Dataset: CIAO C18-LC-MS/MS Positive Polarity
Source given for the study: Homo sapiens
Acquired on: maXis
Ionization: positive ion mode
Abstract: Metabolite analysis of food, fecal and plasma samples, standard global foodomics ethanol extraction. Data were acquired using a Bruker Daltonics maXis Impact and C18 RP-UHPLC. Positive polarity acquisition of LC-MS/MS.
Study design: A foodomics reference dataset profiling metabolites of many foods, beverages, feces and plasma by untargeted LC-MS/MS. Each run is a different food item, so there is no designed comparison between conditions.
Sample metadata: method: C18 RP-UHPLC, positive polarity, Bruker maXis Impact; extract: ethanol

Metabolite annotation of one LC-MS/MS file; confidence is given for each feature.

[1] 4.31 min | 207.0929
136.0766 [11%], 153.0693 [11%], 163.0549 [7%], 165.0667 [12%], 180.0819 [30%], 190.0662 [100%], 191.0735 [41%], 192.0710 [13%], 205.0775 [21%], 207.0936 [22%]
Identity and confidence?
Ion formula C14H11N2+; adduct and structure open.
Fragment ions: m/z 163.0549 C13H7+ loss of CH4N2 | m/z 180.0819 C13H10N+ loss of HCN | m/z 190.0662 C14H8N+ loss of NH3 | m/z 191.0735 C14H9N+• | m/z 207.0936 C14H11N2+ precursor

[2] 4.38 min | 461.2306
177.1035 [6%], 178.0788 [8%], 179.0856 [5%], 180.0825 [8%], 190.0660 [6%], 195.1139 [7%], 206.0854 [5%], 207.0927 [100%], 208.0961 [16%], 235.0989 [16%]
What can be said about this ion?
Ion C25H29N6O3+, likely [M+H]+ of C25H28N6O3; structure open. Class: Benzene and substituted derivatives.
Fragment ions: m/z 177.1035 C10H13N2O+ | m/z 180.0825 C13H10N+ | m/z 190.0660 C14H8N+ | m/z 195.1139 C10H15N2O2+ | m/z 207.0927 C14H11N2+ | m/z 235.0989 C14H11N4+

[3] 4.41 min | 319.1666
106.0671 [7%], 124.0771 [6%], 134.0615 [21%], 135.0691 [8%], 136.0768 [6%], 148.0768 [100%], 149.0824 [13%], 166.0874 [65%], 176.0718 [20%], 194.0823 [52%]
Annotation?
Ion C17H23N2O4+, likely [M+H]+ of C17H22N2O4; structure open.
Fragment ions: m/z 106.0671 C7H8N+ | m/z 124.0771 C7H10NO+ | m/z 134.0615 C8H8NO+ | m/z 136.0768 C8H10NO+ | m/z 148.0768 C9H10NO+ | m/z 166.0874 C9H12NO2+ | m/z 176.0718 C10H10NO2+ | m/z 194.0823 C10H12NO3+

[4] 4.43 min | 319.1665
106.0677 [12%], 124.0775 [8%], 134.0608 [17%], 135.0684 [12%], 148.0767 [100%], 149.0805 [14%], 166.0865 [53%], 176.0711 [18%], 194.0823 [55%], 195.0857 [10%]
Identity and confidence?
Ion C17H23N2O4+, likely [M+H]+ of C17H22N2O4; structure open.
Fragment ions: m/z 124.0775 C7H10NO+ | m/z 134.0608 C8H8NO+ | m/z 135.0684 C8H9NO+• | m/z 148.0767 C9H10NO+ | m/z 166.0865 C9H12NO2+ | m/z 176.0711 C10H10NO2+ | m/z 194.0823 C10H12NO3+

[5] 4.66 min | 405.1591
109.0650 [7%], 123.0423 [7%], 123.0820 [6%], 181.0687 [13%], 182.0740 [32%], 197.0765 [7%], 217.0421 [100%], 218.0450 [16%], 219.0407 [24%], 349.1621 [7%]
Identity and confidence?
Ion C21H26ClN2O4+, likely [M+H]+ of C21H25ClN2O4; structure open. Class: Benzene and substituted derivatives.
Candidates for C21H25ClN2O4 [M+H]+, with the chance of each: O=C(O)COCCN1CCN(C(c2ccc(Cl)cc2)c2cccc(O)c2)CC1 (in silico), p=14% | O=C(O)COCCN1CCN(C(c2ccccc2)c2ccc(Cl)c(O)c2)CC1 (in silico), p=8% | something else, p=78%
Fragment ions: m/z 109.0650 C7H9O+ | m/z 182.0740 C10H13ClN+ | m/z 219.0407 C10H7N2O4+

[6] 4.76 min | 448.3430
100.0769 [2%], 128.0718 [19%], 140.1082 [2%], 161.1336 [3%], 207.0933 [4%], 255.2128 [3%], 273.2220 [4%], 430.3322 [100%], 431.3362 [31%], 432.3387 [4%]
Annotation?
Ion formula C27H46NO4+; adduct and structure open. Class: Steroids and steroid derivatives.
Fragment ions: m/z 128.0718 C6H10NO2+ | m/z 430.3322 C27H44NO3+ loss of H2O

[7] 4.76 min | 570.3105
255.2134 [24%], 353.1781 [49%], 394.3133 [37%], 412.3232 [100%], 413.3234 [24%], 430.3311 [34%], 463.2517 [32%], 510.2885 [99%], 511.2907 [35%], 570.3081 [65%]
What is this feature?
Not annotated.

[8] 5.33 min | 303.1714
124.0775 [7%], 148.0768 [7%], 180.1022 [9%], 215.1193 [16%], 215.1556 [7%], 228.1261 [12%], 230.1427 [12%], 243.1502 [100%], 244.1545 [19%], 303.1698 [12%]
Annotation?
Ion formula C17H23N2O3+; adduct and structure open. Class: Tetrapyrroles and derivatives.
Fragment ions: m/z 124.0775 C7H10NO+ | m/z 148.0768 C9H10NO+ | m/z 180.1022 C10H14NO2+ | m/z 215.1193 C13H15N2O+ loss of C4H8O2 | m/z 215.1556 C14H19N2+ loss of C3H4O3 | m/z 228.1261 C14H16N2O+• | m/z 230.1427 C14H18N2O+• | m/z 243.1502 C15H19N2O+ loss of C2H4O2 | m/z 303.1698 C17H23N2O3+ precursor

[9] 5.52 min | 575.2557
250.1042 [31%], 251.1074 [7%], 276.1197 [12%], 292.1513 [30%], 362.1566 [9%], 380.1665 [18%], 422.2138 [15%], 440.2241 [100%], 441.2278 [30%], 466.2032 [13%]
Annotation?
Level 3: C33H35FN2O6 | [M+H]+ | para-Hydroxyatorvastatin or isomer | CC(C)c1c(C(=O)Nc2ccc(O)cc2)c(-c2ccccc2)c(-c2ccc(F)cc2)n1CCC(O)CC(O)CC(=O)O The spectrum does not separate it from ortho-Hydroxyatorvastatin (CC(C)c1c(C(=O)Nc2ccccc2O)c(-c2ccccc2)c(-c2ccc(F)cc2)n1CCC(O)CC(O)CC(=O)O).
Fragment ions: m/z 250.1042 C17H13FN+ | m/z 276.1197 C19H15FN+ | m/z 292.1513 C20H19FN+

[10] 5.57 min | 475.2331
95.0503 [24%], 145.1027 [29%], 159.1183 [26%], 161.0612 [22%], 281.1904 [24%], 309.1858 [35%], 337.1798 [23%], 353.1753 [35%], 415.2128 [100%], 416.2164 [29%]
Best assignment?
Ion formula C26H35O8+; adduct and structure open.
Fragment ions: m/z 95.0503 C6H7O+ | m/z 145.1027 C11H13+ | m/z 159.1183 C12H15+ | m/z 161.0612 C10H9O2+ | m/z 281.1904 C20H25O+ | m/z 309.1858 C21H25O2+ | m/z 353.1753 C22H25O4+ | m/z 415.2128 C24H31O6+ loss of C2H4O2

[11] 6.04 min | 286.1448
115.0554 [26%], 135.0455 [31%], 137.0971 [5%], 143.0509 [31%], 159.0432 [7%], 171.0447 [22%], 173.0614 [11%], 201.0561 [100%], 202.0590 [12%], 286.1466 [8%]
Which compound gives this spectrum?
C17H19NO3, [M+H]+: Piperine or an isomer (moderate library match). O=C(C=CC=Cc1ccc2c(c1)OCO2)N1CCCCC1.
Fragment ions: m/z 115.0554 C9H7+ | m/z 135.0455 C8H7O2+ | m/z 143.0509 C10H7O+ | m/z 171.0447 C11H7O2+ | m/z 173.0614 C11H9O2+ | m/z 201.0561 C12H9O3+ loss of C5H11N | m/z 286.1466 C17H20NO3+ precursor

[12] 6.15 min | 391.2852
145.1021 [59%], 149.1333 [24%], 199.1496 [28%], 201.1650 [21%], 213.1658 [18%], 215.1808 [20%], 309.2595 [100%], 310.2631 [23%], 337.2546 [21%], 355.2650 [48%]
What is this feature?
Putatively 12-Ketolithocholic acid (C24H38O4, [M+H]+): CC(CCC(=O)O)C1CCC2C3CCC4CC(O)CCC4(C)C3CC(=O)C12C. Belongs to Steroids and steroid derivatives.
Fragment ions: m/z 145.1021 C11H13+ | m/z 149.1333 C11H17+ | m/z 199.1496 C15H19+ | m/z 201.1650 C15H21+ | m/z 213.1658 C16H21+ | m/z 215.1808 C16H23+ | m/z 309.2595 C23H33+ loss of CH6O4 | m/z 337.2546 C24H33O+ loss of 3 H2O | m/z 355.2650 C24H35O2+ loss of 2 H2O

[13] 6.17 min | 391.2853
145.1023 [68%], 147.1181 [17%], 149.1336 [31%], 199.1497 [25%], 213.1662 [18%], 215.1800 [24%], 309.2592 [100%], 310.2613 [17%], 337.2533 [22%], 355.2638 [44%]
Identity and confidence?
C24H38O4, seen as [M+H]+. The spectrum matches 12-Ketolithocholic acid, CC(CCC(=O)O)C1CCC2C3CCC4CC(O)CCC4(C)C3CC(=O)C12C (MSI level 2).
Fragment ions: m/z 145.1023 C11H13+ | m/z 147.1181 C11H15+ | m/z 149.1336 C11H17+ | m/z 199.1497 C15H19+ | m/z 213.1662 C16H21+ | m/z 215.1800 C16H23+ | m/z 309.2592 C23H33+ loss of CH6O4 | m/z 337.2533 C24H33O+ loss of 3 H2O | m/z 355.2638 C24H35O2+ loss of 2 H2O

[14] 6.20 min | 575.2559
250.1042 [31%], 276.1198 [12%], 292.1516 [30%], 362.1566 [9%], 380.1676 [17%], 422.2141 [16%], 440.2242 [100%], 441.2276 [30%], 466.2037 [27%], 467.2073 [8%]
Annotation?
C33H35FN2O6, [M+H]+: para-Hydroxyatorvastatin or an isomer (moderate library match). CC(C)c1c(C(=O)Nc2ccc(O)cc2)c(-c2ccccc2)c(-c2ccc(F)cc2)n1CCC(O)CC(O)CC(=O)O Alternative with the same formula: ortho-Hydroxyatorvastatin (CC(C)c1c(C(=O)Nc2ccccc2O)c(-c2ccccc2)c(-c2ccc(F)cc2)n1CCC(O)CC(O)CC(=O)O).
Fragment ions: m/z 250.1042 C17H13FN+ | m/z 276.1198 C19H15FN+ | m/z 292.1516 C20H19FN+

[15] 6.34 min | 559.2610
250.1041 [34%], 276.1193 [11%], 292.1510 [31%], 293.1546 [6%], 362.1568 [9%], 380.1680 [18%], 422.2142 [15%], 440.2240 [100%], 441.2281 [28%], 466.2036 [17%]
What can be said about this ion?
Ion C33H36FN2O5+, likely [M+H]+ of C33H35FN2O5; structure open. Class: Pyrroles.
Fragment ions: m/z 250.1041 C17H13FN+ | m/z 276.1193 C19H15FN+ | m/z 292.1510 C20H19FN+

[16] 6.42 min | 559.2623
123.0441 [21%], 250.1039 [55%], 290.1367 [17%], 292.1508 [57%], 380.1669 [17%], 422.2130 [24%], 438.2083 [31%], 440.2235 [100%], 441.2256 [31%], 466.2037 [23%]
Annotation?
Ion C33H36FN2O5+, likely [M+H]+ of C33H35FN2O5; structure open. Class: Pyrroles.
Fragment ions: m/z 250.1039 C17H13FN+ | m/z 290.1367 C20H17FN+ | m/z 292.1508 C20H19FN+

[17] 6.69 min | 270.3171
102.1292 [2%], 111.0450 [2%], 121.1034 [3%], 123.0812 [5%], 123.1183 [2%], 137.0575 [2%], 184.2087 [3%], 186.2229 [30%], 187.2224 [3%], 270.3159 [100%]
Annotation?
Ion formula C18H40N+; adduct and structure open. Class: Organonitrogen compounds.
Fragment ions: m/z 102.1292 C6H16N+ | m/z 184.2087 C12H26N+ loss of C6H14 | m/z 186.2229 C12H28N+ loss of C6H12 | m/z 270.3159 C18H40N+ precursor

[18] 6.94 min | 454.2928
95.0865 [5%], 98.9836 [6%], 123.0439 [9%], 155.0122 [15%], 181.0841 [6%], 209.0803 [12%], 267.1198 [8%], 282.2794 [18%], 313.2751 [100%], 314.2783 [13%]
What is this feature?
LPE 16:0, C21H44NO7P, [M+H]+; lysophosphatidylethanolamine by its class-specific fragments. Branching and the place of the chain on the backbone are not determined.
Fragment ions: m/z 95.0865 C7H11+ | m/z 155.0122 C3H8O5P+ | m/z 282.2794 C18H36NO+ | m/z 313.2751 C19H37O3+

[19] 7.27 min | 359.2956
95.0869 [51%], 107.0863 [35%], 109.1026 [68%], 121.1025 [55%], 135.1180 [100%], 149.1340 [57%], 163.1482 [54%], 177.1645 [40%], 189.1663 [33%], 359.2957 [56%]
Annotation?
Ion formula C24H39O2+; adduct and structure open. Class: Steroids and steroid derivatives.
Fragment ions: m/z 95.0869 C7H11+ | m/z 107.0863 C8H11+ | m/z 109.1026 C8H13+ | m/z 121.1025 C9H13+ | m/z 135.1180 C10H15+ | m/z 149.1340 C11H17+ | m/z 177.1645 C13H21+ | m/z 189.1663 C14H21+ | m/z 359.2957 C24H39O2+ precursor

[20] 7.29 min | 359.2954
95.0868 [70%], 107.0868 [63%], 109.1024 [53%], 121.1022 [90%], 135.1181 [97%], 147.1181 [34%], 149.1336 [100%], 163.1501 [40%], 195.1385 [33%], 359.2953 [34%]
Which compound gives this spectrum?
Level 2: Lithocholic acid | C24H40O3 | [M+H-H2O]+ | CC(CCC(=O)O)C1CCC2C3CCC4CC(O)CCC4(C)C3CCC12C. (Lipids and lipid-like molecules > Steroids and steroid derivatives).
Fragment ions: m/z 95.0868 C7H11+ | m/z 107.0868 C8H11+ | m/z 109.1024 C8H13+ | m/z 121.1022 C9H13+ | m/z 135.1181 C10H15+ | m/z 147.1181 C11H15+ | m/z 149.1336 C11H17+ | m/z 163.1501 C12H19+ | m/z 195.1385 C12H19O2+ | m/z 359.2953 C24H39O2+ precursor

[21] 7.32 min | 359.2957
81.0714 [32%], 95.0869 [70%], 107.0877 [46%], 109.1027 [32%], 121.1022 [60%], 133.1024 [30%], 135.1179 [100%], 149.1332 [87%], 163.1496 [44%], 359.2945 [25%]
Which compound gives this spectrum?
Ion formula C24H39O2+; adduct and structure open.
Fragment ions: m/z 81.0714 C6H9+ | m/z 95.0869 C7H11+ | m/z 109.1027 C8H13+ | m/z 121.1022 C9H13+ | m/z 133.1024 C10H13+ | m/z 135.1179 C10H15+ | m/z 149.1332 C11H17+ | m/z 163.1496 C12H19+ | m/z 359.2945 C24H39O2+ precursor

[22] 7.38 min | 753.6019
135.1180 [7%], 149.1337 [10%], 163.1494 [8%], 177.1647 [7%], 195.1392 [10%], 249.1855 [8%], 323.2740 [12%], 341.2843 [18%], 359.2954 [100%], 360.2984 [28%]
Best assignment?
Ion formula C48H81O6+; adduct and structure open.
Fragment ions: m/z 135.1180 C10H15+ | m/z 149.1337 C11H17+ | m/z 163.1494 C12H19+ | m/z 177.1647 C13H21+ | m/z 195.1392 C12H19O2+ | m/z 249.1855 C16H25O2+ | m/z 323.2740 C24H35+ | m/z 341.2843 C24H37O+ | m/z 359.2954 C24H39O2+

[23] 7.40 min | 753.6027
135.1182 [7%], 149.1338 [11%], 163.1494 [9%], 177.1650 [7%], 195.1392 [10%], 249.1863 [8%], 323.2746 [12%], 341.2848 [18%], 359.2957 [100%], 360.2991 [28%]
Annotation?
Ion formula C48H81O6+; adduct and structure open. Class: Steroids and steroid derivatives.
Fragment ions: m/z 135.1182 C10H15+ | m/z 149.1338 C11H17+ | m/z 163.1494 C12H19+ | m/z 177.1650 C13H21+ | m/z 195.1392 C12H19O2+ | m/z 249.1863 C16H25O2+ | m/z 323.2746 C24H35+ | m/z 341.2848 C24H37O+ | m/z 359.2957 C24H39O2+

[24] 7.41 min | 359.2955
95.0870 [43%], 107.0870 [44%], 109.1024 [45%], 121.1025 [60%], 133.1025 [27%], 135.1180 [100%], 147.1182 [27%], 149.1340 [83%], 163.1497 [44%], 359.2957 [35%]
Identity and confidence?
Ion formula C24H39O2+; adduct and structure open. Class: Steroids and steroid derivatives.
Fragment ions: m/z 95.0870 C7H11+ | m/z 107.0870 C8H11+ | m/z 109.1024 C8H13+ | m/z 121.1025 C9H13+ | m/z 133.1025 C10H13+ | m/z 135.1180 C10H15+ | m/z 147.1182 C11H15+ | m/z 149.1340 C11H17+ | m/z 163.1497 C12H19+ | m/z 359.2957 C24H39O2+ precursor

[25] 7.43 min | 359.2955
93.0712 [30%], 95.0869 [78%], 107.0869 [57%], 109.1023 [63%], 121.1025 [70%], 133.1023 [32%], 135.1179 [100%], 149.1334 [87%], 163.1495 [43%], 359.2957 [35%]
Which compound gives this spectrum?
Ion formula C24H39O2+; adduct and structure open.
Fragment ions: m/z 93.0712 C7H9+ | m/z 95.0869 C7H11+ | m/z 107.0869 C8H11+ | m/z 109.1023 C8H13+ | m/z 121.1025 C9H13+ | m/z 133.1023 C10H13+ | m/z 135.1179 C10H15+ | m/z 149.1334 C11H17+ | m/z 163.1495 C12H19+ | m/z 359.2957 C24H39O2+ precursor

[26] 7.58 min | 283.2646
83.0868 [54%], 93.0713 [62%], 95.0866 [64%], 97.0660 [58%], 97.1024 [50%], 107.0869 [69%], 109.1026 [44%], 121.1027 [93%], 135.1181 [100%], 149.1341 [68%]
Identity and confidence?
Ion formula C18H35O2+; adduct and structure open. Class: Fatty Acyls.
Fragment ions: m/z 83.0868 C6H11+ | m/z 93.0713 C7H9+ | m/z 95.0866 C7H11+ | m/z 97.0660 C6H9O+ | m/z 97.1024 C7H13+ | m/z 107.0869 C8H11+ | m/z 109.1026 C8H13+ | m/z 121.1027 C9H13+ | m/z 135.1181 C10H15+ | m/z 149.1341 C11H17+

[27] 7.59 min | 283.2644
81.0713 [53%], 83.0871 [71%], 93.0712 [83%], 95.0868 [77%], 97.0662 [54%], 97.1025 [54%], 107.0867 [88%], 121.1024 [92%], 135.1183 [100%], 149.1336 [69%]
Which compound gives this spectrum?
Ion formula C18H35O2+; adduct and structure open. Class: Fatty Acyls.
Fragment ions: m/z 81.0713 C6H9+ | m/z 83.0871 C6H11+ | m/z 93.0712 C7H9+ | m/z 95.0868 C7H11+ | m/z 97.0662 C6H9O+ | m/z 97.1025 C7H13+ | m/z 107.0867 C8H11+ | m/z 121.1024 C9H13+ | m/z 135.1183 C10H15+ | m/z 149.1336 C11H17+

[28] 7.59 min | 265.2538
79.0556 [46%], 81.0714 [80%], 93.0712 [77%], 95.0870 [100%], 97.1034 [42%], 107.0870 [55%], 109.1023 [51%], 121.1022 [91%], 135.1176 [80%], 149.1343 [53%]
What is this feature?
Ion formula C18H33O+; adduct and structure open.
Fragment ions: m/z 79.0556 C6H7+ | m/z 81.0714 C6H9+ | m/z 93.0712 C7H9+ | m/z 95.0870 C7H11+ | m/z 107.0870 C8H11+ | m/z 109.1023 C8H13+ | m/z 121.1022 C9H13+ | m/z 135.1176 C10H15+ | m/z 149.1343 C11H17+

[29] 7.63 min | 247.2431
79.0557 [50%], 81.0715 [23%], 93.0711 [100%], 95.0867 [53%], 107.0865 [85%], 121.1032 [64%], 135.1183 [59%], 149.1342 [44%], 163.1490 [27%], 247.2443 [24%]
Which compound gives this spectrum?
Ion formula C18H31+; adduct and structure open.
Fragment ions: m/z 79.0557 C6H7+ | m/z 81.0715 C6H9+ | m/z 93.0711 C7H9+ | m/z 95.0867 C7H11+ | m/z 107.0865 C8H11+ | m/z 121.1032 C9H13+ | m/z 135.1183 C10H15+ | m/z 149.1342 C11H17+ loss of C7H14 | m/z 163.1490 C12H19+ loss of C6H12 | m/z 247.2443 C18H31+ precursor

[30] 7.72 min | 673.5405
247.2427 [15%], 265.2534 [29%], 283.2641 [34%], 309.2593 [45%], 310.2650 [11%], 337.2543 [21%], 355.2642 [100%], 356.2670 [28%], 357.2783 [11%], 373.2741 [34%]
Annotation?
Ion C42H73O6+, likely [M+H]+ of C42H72O6; structure open. Class: Steroids and steroid derivatives.
Candidates for C42H72O6 [M+H]+, with the chance of each: CCCCCCC(O)CCCCCCCCCCC(=O)OC1CCC2(C)C(CCC3C2CC(=O)C2(C)C(C(C)CCC(=O)O)CCC32)C1 (in silico), p=6% | CCCCCCCCC=CCCCCCCCC(=O)OC1CCC2(C)C(C1)CC(O)C1C2CC(O)C2(C)C(C(C)CCC(=O)O)CCC12, p=4% | CCCCCCC(O)CCCCCCCCCCC(=O)OC1CCC2(C)C(C1)C(=O)CC1C2CCC2(C)C(C(C)CCC(=O)O)CCC12 (in silico), p=3% | CCCCCCC(CCCCCCCCCCC(=O)O)OC(=O)CCC(C)C1CCC2C3CCC4CC(O)CCC4(C)C3CC(=O)C12C (in silico), p=3% | something else, p=84%
Fragment ions: m/z 247.2427 C18H31+ | m/z 265.2534 C18H33O+ | m/z 283.2641 C18H35O2+ | m/z 309.2593 C23H33+ | m/z 337.2543 C24H33O+ | m/z 355.2642 C24H35O2+ | m/z 373.2741 C24H37O3+

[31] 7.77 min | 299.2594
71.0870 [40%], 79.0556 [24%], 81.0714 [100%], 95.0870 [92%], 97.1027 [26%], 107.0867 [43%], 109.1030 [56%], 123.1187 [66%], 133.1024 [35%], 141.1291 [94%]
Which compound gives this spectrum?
Ion formula C18H35O3+; adduct and structure open. Class: Fatty Acyls.
Fragment ions: m/z 71.0870 C5H11+ | m/z 79.0556 C6H7+ | m/z 81.0714 C6H9+ | m/z 95.0870 C7H11+ | m/z 97.1027 C7H13+ | m/z 107.0867 C8H11+ | m/z 109.1030 C8H13+ | m/z 123.1187 C9H15+ | m/z 133.1024 C10H13+ | m/z 141.1291 C9H17O+

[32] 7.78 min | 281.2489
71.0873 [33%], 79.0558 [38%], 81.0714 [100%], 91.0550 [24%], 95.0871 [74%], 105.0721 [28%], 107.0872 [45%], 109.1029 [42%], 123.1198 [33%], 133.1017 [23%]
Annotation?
Ion formula C18H33O2+; adduct and structure open.
Fragment ions: m/z 79.0558 C6H7+ | m/z 81.0714 C6H9+ | m/z 91.0550 C7H7+ | m/z 95.0871 C7H11+ | m/z 107.0872 C8H11+ | m/z 109.1029 C8H13+ | m/z 133.1017 C10H13+

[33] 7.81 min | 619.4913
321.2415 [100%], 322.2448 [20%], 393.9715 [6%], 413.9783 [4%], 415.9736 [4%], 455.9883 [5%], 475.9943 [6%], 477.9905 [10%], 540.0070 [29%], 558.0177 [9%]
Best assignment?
Ion formula C36H68NaO6+; adduct and structure open.
Fragment ions: m/z 321.2415 C18H34NaO3+

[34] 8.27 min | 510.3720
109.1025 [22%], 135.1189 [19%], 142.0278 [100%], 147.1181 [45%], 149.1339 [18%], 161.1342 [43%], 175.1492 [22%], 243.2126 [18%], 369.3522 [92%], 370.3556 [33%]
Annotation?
Level 3: C29H52NO4P | [M+H]+ | CC(C)CCCC(C)C1CCC2C3CC=C4CC(OP(=O)(O)OCCN)CCC4(C)C3CCC12C or isomer.
Fragment ions: m/z 109.1025 C8H13+ | m/z 135.1189 C10H15+ | m/z 142.0278 C2H9NO4P+ | m/z 147.1181 C11H15+ | m/z 149.1339 C11H17+ | m/z 161.1342 C12H17+ | m/z 175.1492 C13H19+ | m/z 243.2126 C18H27+ | m/z 369.3522 C27H45+

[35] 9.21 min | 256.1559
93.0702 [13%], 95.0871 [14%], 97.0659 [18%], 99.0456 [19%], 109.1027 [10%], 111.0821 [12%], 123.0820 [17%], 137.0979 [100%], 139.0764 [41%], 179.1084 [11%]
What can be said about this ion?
Ion formula C13H22NO4+; adduct and structure open.
Fragment ions: m/z 93.0702 C7H9+ | m/z 95.0871 C7H11+ | m/z 97.0659 C6H9O+ | m/z 99.0456 C5H7O2+ | m/z 109.1027 C8H13+ | m/z 111.0821 C7H11O+ | m/z 137.0979 C9H13O+ | m/z 139.0764 C8H11O2+ | m/z 179.1084 C11H15O2+ loss of C2H7NO2

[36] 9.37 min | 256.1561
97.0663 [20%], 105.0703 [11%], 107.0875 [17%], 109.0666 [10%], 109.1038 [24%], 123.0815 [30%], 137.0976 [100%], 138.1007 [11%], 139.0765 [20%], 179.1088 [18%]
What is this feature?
Ion formula C13H22NO4+; adduct and structure open.
Fragment ions: m/z 97.0663 C6H9O+ | m/z 105.0703 C8H9+ | m/z 107.0875 C8H11+ | m/z 109.0666 C7H9O+ | m/z 137.0976 C9H13O+ | m/z 139.0765 C8H11O2+ | m/z 179.1088 C11H15O2+ loss of C2H7NO2

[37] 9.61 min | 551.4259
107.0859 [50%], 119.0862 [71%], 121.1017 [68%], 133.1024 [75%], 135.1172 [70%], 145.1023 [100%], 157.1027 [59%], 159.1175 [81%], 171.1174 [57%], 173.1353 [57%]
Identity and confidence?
Ion formula C40H55O+; adduct and structure open. Class: Prenol lipids.
Fragment ions: m/z 107.0859 C8H11+ | m/z 119.0862 C9H11+ | m/z 121.1017 C9H13+ | m/z 133.1024 C10H13+ | m/z 135.1172 C10H15+ | m/z 145.1023 C11H13+ | m/z 157.1027 C12H13+ | m/z 159.1175 C12H15+ | m/z 171.1174 C13H15+

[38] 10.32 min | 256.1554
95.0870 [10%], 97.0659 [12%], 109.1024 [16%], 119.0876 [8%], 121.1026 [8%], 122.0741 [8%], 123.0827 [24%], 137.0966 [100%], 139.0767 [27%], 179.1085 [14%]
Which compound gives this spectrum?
Ion formula C13H22NO4+; adduct and structure open.
Fragment ions: m/z 95.0870 C7H11+ | m/z 97.0659 C6H9O+ | m/z 109.1024 C8H13+ | m/z 119.0876 C9H11+ | m/z 121.1026 C9H13+ | m/z 137.0966 C9H13O+ | m/z 139.0767 C8H11O2+ | m/z 179.1085 C11H15O2+ loss of C2H7NO2
